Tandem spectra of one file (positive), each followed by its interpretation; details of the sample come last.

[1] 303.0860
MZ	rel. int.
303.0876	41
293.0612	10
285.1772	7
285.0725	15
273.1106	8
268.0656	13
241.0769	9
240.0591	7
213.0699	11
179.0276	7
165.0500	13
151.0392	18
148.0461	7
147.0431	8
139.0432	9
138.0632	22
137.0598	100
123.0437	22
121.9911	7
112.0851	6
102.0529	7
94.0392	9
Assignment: The ion is C16H15O6+. Confidence 0.97. RT = 106 s.
Assigned peaks: 303.0876 = C16H15O6+ precursor | 151.0392 = C8H7O3+ (C8H8O3 lost) | 147.0431 = C9H7O2+ (C7H8O4 lost) | 137.0598 = C8H9O2+ (C8H6O4 lost) | 123.0437 = C7H7O2+ (C9H8O4 lost)
Possible structures for C16H14O6 [M+H]+ (probability): Cc1cc(C(=O)COc2ccc(C(=O)O)cc2)c(O)cc1O (0.07) | ferreirin, COc1ccc(C2COc3cc(O)cc(O)c3C2=O)c(O)c1 (0.04) | something else (0.89)

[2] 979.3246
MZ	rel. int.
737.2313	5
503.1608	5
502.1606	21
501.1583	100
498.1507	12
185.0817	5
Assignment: The ion is C40H60NaO26+. Confidence 0.97. RT = 118 s

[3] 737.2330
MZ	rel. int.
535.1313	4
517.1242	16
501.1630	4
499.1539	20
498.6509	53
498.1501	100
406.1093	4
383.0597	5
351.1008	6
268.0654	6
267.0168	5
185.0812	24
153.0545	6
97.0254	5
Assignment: No annotation. RT = 120 s

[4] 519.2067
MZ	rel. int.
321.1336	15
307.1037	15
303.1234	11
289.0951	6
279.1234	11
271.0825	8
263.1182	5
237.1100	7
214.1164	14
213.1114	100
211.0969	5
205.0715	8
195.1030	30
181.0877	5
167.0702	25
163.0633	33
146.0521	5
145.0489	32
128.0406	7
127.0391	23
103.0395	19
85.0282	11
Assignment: C23H35O13+; most likely C23H34O13 as [M+H]+. No structure assigned. Class: Saccharolipids. Confidence 0.95. RT = 145 s.
Assigned peaks: 321.1336 = C17H21O6+ (C6H14O7 lost) | 279.1234 = C15H19O5+ | 213.1114 = C11H17O4+ | 211.0969 = C11H15O4+ | 167.0702 = C9H11O3+ | 145.0489 = C6H9O4+ | 127.0391 = C6H7O3+ | 103.0395 = C4H7O3+ | 85.0282 = C4H5O2+
Possible structures for C23H34O13 [M+H]+ (probability): COc1cc(CCCO)cc(OC)c1OC1OC(COC(=O)CC(C)(O)CC(=O)O)C(O)C(O)C1O (in silico) (0.16) | something else (0.84)

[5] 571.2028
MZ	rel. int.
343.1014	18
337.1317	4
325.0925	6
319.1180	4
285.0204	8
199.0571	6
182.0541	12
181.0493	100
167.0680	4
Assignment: C26H35O14+; most likely C26H34O14 as [M+H]+. No structure assigned. Class: Tannins. Confidence 0.98. RT = 150 s.
Assigned peaks: 343.1014 = C15H19O9+ | 325.0925 = C15H17O8+ | 319.1180 = C17H19O6+ | 181.0493 = C9H9O4+

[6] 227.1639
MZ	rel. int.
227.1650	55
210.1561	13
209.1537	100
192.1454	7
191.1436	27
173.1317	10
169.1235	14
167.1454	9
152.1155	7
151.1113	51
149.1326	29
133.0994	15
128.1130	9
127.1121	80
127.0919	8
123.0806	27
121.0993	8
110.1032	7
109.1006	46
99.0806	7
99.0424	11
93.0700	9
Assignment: The ion is C13H23O3+. Confidence 1.00. RT = 164 s.
Assigned peaks: 227.1650 = C13H23O3+ precursor | 209.1537 = C13H21O2+ (H2O lost) | 191.1436 = C13H19O+ (2 H2O lost) | 173.1317 = C13H17+ (3 H2O lost) | 151.1113 = C10H15O+ (C3H8O2 lost) | 149.1326 = C11H17+ (C2H6O3 lost) | 127.1121 = C8H15O+ (C5H8O2 lost) | 123.0806 = C8H11O+ (C5H12O2 lost) | 109.1006 = C8H13+ (C5H10O3 lost) | 99.0806 = C6H11O+ (C7H12O2 lost) | 93.0700 = C7H9+ (C6H14O3 lost)

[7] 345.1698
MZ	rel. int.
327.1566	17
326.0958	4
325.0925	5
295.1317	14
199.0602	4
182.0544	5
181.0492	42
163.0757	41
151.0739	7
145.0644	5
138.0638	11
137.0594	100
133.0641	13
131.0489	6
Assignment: The ion is C20H25O5+. Class: Dibenzylbutane lignans. Confidence 1.00. RT = 169 s.
Assigned peaks: 295.1317 = C19H19O3+ (CH6O2 lost) | 199.0602 = C9H11O5+ (C11H14 lost) | 181.0492 = C9H9O4+ (C11H16O lost) | 163.0757 = C10H11O2+ (C10H14O3 lost) | 145.0644 = C10H9O+ | 137.0594 = C8H9O2+ | 133.0641 = C9H9O+ | 131.0489 = C9H7O+

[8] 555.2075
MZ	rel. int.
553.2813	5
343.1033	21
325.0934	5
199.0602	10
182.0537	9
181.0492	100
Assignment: C26H35O13+; most likely C26H34O13 as [M+H]+. No structure assigned. Class: Tannins. Confidence 0.96. RT = 171 s.
Assigned peaks: 343.1033 = C15H19O9+ | 199.0602 = C9H11O5+ | 181.0492 = C9H9O4+
Possible structures for C26H34O13 [M+H]+ (probability): COc1cc(C(=O)OCC2OC(Oc3c(OC)cc(CCCO)cc3OC)C(O)C(O)C2O)cc(OC)c1O (in silico) (0.12) | something else (0.88)

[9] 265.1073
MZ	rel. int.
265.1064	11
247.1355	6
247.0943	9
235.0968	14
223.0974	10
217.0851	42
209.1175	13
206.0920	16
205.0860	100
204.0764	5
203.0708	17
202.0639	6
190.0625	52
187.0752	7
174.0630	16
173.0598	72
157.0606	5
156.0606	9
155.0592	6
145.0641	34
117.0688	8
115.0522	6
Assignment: The ion is C14H17O5+. Confidence 1.00. RT = 174 s.
Assigned peaks: 265.1064 = C14H17O5+ precursor | 235.0968 = C13H15O4+ (CH2O lost) | 217.0851 = C13H13O3+ (CH4O2 lost) | 209.1175 = C12H17O3+ (C2O2 lost) | 205.0860 = C12H13O3+ (C2H4O2 lost) | 203.0708 = C12H11O3+ (C2H6O2 lost) | 190.0625 = C11H10O3+• | 187.0752 = C12H11O2+ (C2H6O3 lost) | 173.0598 = C11H9O2+ (C3H8O3 lost) | 145.0641 = C10H9O+ (C4H8O4 lost) | 117.0688 = C9H9+ (C5H8O5 lost)

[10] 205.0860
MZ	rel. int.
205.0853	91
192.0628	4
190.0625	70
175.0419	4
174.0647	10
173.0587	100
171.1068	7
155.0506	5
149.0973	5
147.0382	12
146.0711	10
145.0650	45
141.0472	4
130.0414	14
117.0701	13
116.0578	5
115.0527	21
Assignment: The ion is C12H13O3+. Confidence 1.00. RT = 175 s.
Assigned peaks: 205.0853 = C12H13O3+ precursor | 190.0625 = C11H10O3+• | 173.0587 = C11H9O2+ (CH4O lost) | 145.0650 = C10H9O+ (C2H4O2 lost) | 130.0414 = C9H6O+• | 117.0701 = C9H9+ (C3H4O3 lost)

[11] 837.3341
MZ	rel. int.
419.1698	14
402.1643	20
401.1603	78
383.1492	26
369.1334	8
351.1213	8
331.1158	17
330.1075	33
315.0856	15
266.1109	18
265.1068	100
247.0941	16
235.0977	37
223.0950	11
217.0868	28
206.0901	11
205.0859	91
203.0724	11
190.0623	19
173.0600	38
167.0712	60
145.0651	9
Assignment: The ion is C44H53O16+. Confidence 1.00. RT = 175 s.
Assigned peaks: 419.1698 = C22H27O8+ | 401.1603 = C22H25O7+ | 383.1492 = C22H23O6+ | 369.1334 = C21H21O6+ | 351.1213 = C21H19O5+ | 331.1158 = C18H19O6+ | 315.0856 = C17H15O6+ | 265.1068 = C14H17O5+ | 205.0859 = C12H13O3+ | 190.0623 = C11H10O3+• | 173.0600 = C11H9O2+ | 145.0651 = C10H9O+

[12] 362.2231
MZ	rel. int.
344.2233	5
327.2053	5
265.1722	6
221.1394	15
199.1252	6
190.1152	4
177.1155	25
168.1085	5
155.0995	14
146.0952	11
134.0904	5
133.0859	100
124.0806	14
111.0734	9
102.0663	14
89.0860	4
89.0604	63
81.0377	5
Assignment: No confident match or formula. RT = 180 s
